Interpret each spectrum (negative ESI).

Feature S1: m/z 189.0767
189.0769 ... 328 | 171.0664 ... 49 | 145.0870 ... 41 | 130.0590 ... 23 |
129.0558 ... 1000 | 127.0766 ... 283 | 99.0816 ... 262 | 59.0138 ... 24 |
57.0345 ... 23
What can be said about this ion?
Ion formula C8H13O5-; adduct and structure open. Energy setting: 27.5.
Peaks:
99.0816 C6H11O- (C2H2O4 lost)
127.0766 C7H11O2- (CH2O3 lost)
129.0558 C6H9O3- (C2H4O2 lost)
145.0870 C7H13O3- (CO2 lost)
171.0664 C8H11O4- (H2O lost)
189.0769 precursor

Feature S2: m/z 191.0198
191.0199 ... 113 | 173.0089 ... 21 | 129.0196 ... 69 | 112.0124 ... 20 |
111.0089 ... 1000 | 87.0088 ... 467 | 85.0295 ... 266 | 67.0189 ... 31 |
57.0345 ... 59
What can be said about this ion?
C6H8O7, seen as [M-H]-. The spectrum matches Citric acid, O=C(O)CC(O)(CC(=O)O)C(=O)O (MSI level 2). Isomers are not excluded. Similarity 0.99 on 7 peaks. Energy setting: 27.5.
Peaks:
57.0345 C3H5O-
85.0295 C4H5O2-
87.0088 C3H3O3-
111.0089 C5H3O3- (CH4O4 lost)
129.0196 C5H5O4- (CH2O3 lost)
173.0089 C6H5O6- (H2O lost)
191.0199 precursor

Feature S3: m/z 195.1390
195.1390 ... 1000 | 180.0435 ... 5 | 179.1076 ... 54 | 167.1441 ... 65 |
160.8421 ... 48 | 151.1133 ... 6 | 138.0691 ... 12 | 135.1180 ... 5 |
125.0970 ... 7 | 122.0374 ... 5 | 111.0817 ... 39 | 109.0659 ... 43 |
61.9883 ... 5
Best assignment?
Ion formula C12H19O2-; adduct and structure open. Energy setting: 27.5.
Peaks:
109.0659 C7H9O- (C5H10O lost)
111.0817 C7H11O- (C5H8O lost)
125.0970 C8H13O- (C4H6O lost)
135.1180 C10H15- (C2H4O2 lost)
138.0691 C8H10O2-•
151.1133 C10H15O- (C2H4O lost)
167.1441 C11H19O- (CO lost)
179.1076 C11H15O2- (CH4 lost)
195.1390 precursor

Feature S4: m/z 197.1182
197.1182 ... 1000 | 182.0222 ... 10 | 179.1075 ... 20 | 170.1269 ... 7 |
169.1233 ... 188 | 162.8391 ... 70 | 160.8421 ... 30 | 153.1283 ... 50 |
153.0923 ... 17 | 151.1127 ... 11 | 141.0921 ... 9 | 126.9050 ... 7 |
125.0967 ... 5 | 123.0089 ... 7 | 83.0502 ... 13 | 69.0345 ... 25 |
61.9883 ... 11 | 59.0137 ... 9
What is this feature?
Ion formula C11H17O3-; adduct and structure open. Energy setting: 27.5.
Peaks:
59.0137 C2H3O2-
69.0345 C4H5O-
83.0502 C5H7O-
141.0921 C8H13O2- (C3H4O lost)
151.1127 C10H15O- (CH2O2 lost)
153.0923 C9H13O2- (C2H4O lost)
153.1283 C10H17O- (CO2 lost)
169.1233 C10H17O2- (CO lost)
179.1075 C11H15O2- (H2O lost)
197.1182 precursor

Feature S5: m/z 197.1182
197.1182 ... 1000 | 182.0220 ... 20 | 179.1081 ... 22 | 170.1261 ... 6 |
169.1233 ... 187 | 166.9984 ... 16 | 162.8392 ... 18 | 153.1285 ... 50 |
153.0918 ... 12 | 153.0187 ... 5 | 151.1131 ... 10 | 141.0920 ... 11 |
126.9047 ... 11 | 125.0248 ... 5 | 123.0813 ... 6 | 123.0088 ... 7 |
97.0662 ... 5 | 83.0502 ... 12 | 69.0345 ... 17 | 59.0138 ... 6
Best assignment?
Ion formula C11H17O3-; adduct and structure open. Energy setting: 27.5.
Peaks:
69.0345 C4H5O-
83.0502 C5H7O-
141.0920 C8H13O2- (C3H4O lost)
151.1131 C10H15O- (CH2O2 lost)
153.0918 C9H13O2- (C2H4O lost)
153.1285 C10H17O- (CO2 lost)
169.1233 C10H17O2- (CO lost)
179.1081 C11H15O2- (H2O lost)
197.1182 precursor

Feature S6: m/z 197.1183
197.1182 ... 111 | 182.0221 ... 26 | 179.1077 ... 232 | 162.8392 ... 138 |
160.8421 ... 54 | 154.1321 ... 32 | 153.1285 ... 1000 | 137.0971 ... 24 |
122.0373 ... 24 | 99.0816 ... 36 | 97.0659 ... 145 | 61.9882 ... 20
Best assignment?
Ion formula C11H17O3-; adduct and structure open. Energy setting: 27.5.
Peaks:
97.0659 C6H9O-
153.1285 C10H17O- (CO2 lost)
179.1077 C11H15O2- (H2O lost)
197.1182 precursor

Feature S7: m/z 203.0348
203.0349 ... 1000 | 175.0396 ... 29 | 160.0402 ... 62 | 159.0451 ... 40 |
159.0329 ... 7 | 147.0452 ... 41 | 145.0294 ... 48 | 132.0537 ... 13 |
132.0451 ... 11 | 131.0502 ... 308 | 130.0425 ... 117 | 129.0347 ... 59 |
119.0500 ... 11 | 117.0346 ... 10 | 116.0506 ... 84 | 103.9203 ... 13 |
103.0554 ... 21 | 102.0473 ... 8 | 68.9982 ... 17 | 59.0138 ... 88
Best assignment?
C11H7O4-; most likely C11H8O4 as [M-H]-. No structure assigned. Energy setting: 27.5.
Peaks:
68.9982 C3HO2-
103.0554 C8H7- (C3O4 lost)
129.0347 C9H5O- (C2H2O3 lost)
130.0425 C9H6O-•
131.0502 C9H7O- (C2O3 lost)
145.0294 C9H5O2- (C2H2O2 lost)
147.0452 C9H7O2- (C2O2 lost)
159.0451 C10H7O2- (CO2 lost)
203.0349 precursor

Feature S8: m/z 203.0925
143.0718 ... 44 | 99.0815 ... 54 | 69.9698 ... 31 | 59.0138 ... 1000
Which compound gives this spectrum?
C9H15O5-; most likely C9H16O5 as [M-H]-. No structure assigned. Energy setting: 27.5.
Peaks:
59.0138 C2H3O2-
99.0815 C6H11O-
143.0718 C7H11O3- (C2H4O2 lost)

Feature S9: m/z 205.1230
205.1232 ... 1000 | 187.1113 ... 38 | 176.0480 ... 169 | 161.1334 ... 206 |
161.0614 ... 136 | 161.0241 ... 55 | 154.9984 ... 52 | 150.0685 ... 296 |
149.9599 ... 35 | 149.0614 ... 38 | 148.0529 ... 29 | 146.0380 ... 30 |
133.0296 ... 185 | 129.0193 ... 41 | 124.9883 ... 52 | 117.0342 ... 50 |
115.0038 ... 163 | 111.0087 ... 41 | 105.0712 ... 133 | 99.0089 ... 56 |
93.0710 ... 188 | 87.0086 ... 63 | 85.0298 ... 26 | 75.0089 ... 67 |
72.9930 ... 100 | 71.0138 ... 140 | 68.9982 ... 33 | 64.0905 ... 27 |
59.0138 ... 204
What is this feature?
Ion formula C13H17O2-; adduct and structure open. Energy setting: 27.5.
Peaks:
59.0138 C2H3O2-
68.9982 C3HO2-
71.0138 C3H3O2-
85.0298 C4H5O2-
93.0710 C7H9-
105.0712 C8H9-
117.0342 C8H5O- (C5H12O lost)
133.0296 C8H5O2- (C5H12 lost)
149.0614 C9H9O2- (C4H8 lost)
150.0685 C9H10O2-•
161.0614 C10H9O2- (C3H8 lost)
161.1334 C12H17- (CO2 lost)
205.1232 precursor

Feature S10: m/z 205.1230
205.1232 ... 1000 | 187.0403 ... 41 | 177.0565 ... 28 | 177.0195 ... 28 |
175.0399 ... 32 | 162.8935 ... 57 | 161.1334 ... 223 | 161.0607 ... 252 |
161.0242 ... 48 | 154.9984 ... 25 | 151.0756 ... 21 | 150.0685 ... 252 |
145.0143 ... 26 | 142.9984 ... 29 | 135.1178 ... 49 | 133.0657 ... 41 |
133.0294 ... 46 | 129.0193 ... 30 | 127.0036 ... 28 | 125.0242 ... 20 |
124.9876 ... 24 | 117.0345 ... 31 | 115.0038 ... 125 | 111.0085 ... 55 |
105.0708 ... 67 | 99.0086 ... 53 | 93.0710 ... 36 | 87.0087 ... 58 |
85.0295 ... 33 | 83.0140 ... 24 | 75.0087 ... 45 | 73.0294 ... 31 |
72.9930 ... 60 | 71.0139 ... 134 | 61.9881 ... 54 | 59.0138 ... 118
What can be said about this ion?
Ion formula C13H17O2-; adduct and structure open. Energy setting: 27.5.
Peaks:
59.0138 C2H3O2-
71.0139 C3H3O2-
73.0294 C3H5O2-
83.0140 C4H3O2-
85.0295 C4H5O2-
93.0710 C7H9-
105.0708 C8H9-
117.0345 C8H5O- (C5H12O lost)
133.0294 C8H5O2- (C5H12 lost)
133.0657 C9H9O- (C4H8O lost)
135.1178 C10H15- (C3H2O2 lost)
150.0685 C9H10O2-•
161.0607 C10H9O2- (C3H8 lost)
161.1334 C12H17- (CO2 lost)
205.1232 precursor

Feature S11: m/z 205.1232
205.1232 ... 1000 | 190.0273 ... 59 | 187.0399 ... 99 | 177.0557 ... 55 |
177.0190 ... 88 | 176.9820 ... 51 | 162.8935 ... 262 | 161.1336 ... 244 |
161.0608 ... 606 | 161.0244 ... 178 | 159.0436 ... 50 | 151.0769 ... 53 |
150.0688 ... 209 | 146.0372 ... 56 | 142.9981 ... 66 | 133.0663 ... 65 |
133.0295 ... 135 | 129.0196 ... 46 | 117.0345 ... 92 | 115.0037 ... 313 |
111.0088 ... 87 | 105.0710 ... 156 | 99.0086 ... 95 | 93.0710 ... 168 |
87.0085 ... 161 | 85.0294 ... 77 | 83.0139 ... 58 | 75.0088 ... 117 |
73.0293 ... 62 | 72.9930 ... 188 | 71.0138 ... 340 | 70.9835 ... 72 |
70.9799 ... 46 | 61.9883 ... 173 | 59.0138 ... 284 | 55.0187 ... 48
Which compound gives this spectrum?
Ion formula C13H17O2-; adduct and structure open. Energy setting: 27.5.
Peaks:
55.0187 C3H3O-
59.0138 C2H3O2-
71.0138 C3H3O2-
73.0293 C3H5O2-
83.0139 C4H3O2-
85.0294 C4H5O2-
93.0710 C7H9-
105.0710 C8H9-
117.0345 C8H5O- (C5H12O lost)
133.0295 C8H5O2- (C5H12 lost)
133.0663 C9H9O- (C4H8O lost)
150.0688 C9H10O2-•
151.0769 C9H11O2- (C4H6 lost)
161.0608 C10H9O2- (C3H8 lost)
161.1336 C12H17- (CO2 lost)
205.1232 precursor

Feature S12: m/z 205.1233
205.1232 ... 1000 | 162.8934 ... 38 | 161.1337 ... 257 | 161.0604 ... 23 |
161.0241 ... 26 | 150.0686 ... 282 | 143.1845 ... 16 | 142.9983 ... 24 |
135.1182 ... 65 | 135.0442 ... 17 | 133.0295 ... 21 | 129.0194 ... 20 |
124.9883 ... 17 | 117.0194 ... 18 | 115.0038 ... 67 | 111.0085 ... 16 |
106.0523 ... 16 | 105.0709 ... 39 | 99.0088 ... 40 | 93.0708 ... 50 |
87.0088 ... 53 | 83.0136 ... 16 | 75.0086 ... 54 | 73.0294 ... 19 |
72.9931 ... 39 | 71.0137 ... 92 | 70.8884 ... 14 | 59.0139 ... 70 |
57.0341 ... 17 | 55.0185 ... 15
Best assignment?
Ion formula C13H17O2-; adduct and structure open. Energy setting: 27.5.
Peaks:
55.0185 C3H3O-
57.0341 C3H5O-
59.0139 C2H3O2-
71.0137 C3H3O2-
73.0294 C3H5O2-
83.0136 C4H3O2-
93.0708 C7H9-
105.0709 C8H9-
133.0295 C8H5O2- (C5H12 lost)
135.1182 C10H15- (C3H2O2 lost)
150.0686 C9H10O2-•
161.0604 C10H9O2- (C3H8 lost)
161.1337 C12H17- (CO2 lost)
205.1232 precursor

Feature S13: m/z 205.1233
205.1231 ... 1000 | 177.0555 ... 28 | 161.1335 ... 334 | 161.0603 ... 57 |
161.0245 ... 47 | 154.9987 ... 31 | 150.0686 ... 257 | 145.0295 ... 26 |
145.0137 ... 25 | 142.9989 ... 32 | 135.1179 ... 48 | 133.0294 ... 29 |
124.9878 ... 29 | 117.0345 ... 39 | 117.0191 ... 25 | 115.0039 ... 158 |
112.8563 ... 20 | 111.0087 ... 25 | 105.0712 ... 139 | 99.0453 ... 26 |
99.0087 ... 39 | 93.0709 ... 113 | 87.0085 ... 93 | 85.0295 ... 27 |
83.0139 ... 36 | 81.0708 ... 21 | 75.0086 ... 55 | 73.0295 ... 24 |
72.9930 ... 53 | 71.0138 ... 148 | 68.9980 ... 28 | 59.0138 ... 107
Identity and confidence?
Ion formula C13H17O2-; adduct and structure open. Energy setting: 27.5.
Peaks:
59.0138 C2H3O2-
68.9980 C3HO2-
71.0138 C3H3O2-
73.0295 C3H5O2-
81.0708 C6H9-
83.0139 C4H3O2-
85.0295 C4H5O2-
93.0709 C7H9-
99.0453 C5H7O2-
105.0712 C8H9-
117.0345 C8H5O- (C5H12O lost)
133.0294 C8H5O2- (C5H12 lost)
135.1179 C10H15- (C3H2O2 lost)
150.0686 C9H10O2-•
161.1335 C12H17- (CO2 lost)
205.1231 precursor

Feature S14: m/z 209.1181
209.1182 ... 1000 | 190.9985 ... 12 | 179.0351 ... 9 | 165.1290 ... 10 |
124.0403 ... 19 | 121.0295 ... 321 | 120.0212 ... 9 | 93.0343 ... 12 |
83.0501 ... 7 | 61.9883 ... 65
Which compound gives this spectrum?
Ion formula C12H17O3-; adduct and structure open. Energy setting: 27.5.
Peaks:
121.0295 C7H5O2- (C5H12O lost)
209.1182 precursor

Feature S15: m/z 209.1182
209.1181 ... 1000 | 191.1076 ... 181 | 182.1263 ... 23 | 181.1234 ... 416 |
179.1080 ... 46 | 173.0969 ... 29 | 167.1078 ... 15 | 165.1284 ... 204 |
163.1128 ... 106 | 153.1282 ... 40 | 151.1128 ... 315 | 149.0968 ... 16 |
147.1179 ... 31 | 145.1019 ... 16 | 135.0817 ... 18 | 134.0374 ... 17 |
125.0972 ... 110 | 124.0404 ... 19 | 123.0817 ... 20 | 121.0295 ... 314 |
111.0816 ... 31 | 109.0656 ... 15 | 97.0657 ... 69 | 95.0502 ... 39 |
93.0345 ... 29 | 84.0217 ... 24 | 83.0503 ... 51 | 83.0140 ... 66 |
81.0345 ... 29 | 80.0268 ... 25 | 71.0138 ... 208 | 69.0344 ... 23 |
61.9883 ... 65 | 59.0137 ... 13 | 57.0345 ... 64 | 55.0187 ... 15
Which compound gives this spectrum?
Ion formula C12H17O3-; adduct and structure open. Energy setting: 27.5.
Peaks:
57.0345 C3H5O-
69.0344 C4H5O-
71.0138 C3H3O2-
81.0345 C5H5O-
83.0140 C4H3O2-
83.0503 C5H7O-
93.0345 C6H5O-
95.0502 C6H7O-
97.0657 C6H9O-
111.0816 C7H11O- (C5H6O2 lost)
121.0295 C7H5O2- (C5H12O lost)
123.0817 C8H11O- (C4H6O2 lost)
125.0972 C8H13O- (C4H4O2 lost)
135.0817 C9H11O- (C3H6O2 lost)
147.1179 C11H15- (CH2O3 lost)
151.1128 C10H15O- (C2H2O2 lost)
153.1282 C10H17O- (C2O2 lost)
163.1128 C11H15O- (CH2O2 lost)
165.1284 C11H17O- (CO2 lost)
173.0969 C12H13O- (2 H2O lost)
179.1080 C11H15O2- (CH2O lost)
181.1234 C11H17O2- (CO lost)
191.1076 C12H15O2- (H2O lost)
209.1181 precursor

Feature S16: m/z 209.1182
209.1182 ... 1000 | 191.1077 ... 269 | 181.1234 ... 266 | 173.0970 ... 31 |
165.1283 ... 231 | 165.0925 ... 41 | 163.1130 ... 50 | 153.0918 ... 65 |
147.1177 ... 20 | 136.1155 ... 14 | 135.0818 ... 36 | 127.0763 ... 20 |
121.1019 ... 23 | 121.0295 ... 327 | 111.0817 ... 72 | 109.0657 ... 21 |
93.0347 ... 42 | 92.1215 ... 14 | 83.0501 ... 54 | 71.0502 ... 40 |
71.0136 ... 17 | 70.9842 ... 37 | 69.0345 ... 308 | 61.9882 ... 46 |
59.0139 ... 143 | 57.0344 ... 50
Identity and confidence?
Ion formula C12H17O3-; adduct and structure open. Energy setting: 27.5.
Peaks:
57.0344 C3H5O-
59.0139 C2H3O2-
69.0345 C4H5O-
71.0136 C3H3O2-
71.0502 C4H7O-
83.0501 C5H7O-
93.0347 C6H5O-
109.0657 C7H9O-
111.0817 C7H11O- (C5H6O2 lost)
121.0295 C7H5O2- (C5H12O lost)
121.1019 C9H13- (C3H4O3 lost)
127.0763 C7H11O2- (C5H6O lost)
135.0818 C9H11O- (C3H6O2 lost)
147.1177 C11H15- (CH2O3 lost)
153.0918 C9H13O2- (C3H4O lost)
163.1130 C11H15O- (CH2O2 lost)
165.0925 C10H13O2- (C2H4O lost)
165.1283 C11H17O- (CO2 lost)
173.0970 C12H13O- (2 H2O lost)
181.1234 C11H17O2- (CO lost)
191.1077 C12H15O2- (H2O lost)
209.1182 precursor

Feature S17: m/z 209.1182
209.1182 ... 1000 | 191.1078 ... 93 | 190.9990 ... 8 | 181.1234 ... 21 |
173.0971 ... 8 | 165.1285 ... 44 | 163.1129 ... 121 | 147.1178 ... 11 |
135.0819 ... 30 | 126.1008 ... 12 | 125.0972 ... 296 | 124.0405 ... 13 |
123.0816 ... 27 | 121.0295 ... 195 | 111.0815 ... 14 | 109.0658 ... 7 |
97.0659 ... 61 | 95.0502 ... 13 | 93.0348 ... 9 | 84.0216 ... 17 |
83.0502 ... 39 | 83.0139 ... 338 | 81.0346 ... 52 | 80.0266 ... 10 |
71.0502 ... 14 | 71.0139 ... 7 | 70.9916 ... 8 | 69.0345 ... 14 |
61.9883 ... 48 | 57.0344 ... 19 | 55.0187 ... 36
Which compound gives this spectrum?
Ion formula C12H17O3-; adduct and structure open. Energy setting: 27.5.
Peaks:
55.0187 C3H3O-
57.0344 C3H5O-
69.0345 C4H5O-
71.0502 C4H7O-
81.0346 C5H5O-
83.0139 C4H3O2-
83.0502 C5H7O-
97.0659 C6H9O-
111.0815 C7H11O- (C5H6O2 lost)
121.0295 C7H5O2- (C5H12O lost)
123.0816 C8H11O- (C4H6O2 lost)
125.0972 C8H13O- (C4H4O2 lost)
135.0819 C9H11O- (C3H6O2 lost)
163.1129 C11H15O- (CH2O2 lost)
165.1285 C11H17O- (CO2 lost)
181.1234 C11H17O2- (CO lost)
191.1078 C12H15O2- (H2O lost)
209.1182 precursor

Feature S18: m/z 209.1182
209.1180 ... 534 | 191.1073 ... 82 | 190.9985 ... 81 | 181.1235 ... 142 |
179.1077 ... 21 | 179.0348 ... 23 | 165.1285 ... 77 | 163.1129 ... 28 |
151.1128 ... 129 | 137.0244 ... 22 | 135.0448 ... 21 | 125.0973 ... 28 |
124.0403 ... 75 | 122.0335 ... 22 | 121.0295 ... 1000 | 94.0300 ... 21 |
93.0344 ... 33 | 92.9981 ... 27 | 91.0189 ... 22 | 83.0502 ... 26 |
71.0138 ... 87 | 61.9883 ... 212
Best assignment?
Ion formula C12H17O3-; adduct and structure open. Energy setting: 27.5.
Peaks:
71.0138 C3H3O2-
121.0295 C7H5O2- (C5H12O lost)
151.1128 C10H15O- (C2H2O2 lost)
165.1285 C11H17O- (CO2 lost)
181.1235 C11H17O2- (CO lost)
209.1180 precursor

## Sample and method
Study organism: Bletilla striata
Acquired on: Q Exactive
Project: Reference metabolome of Bletilla striata, several tissues, redundant spectra removed
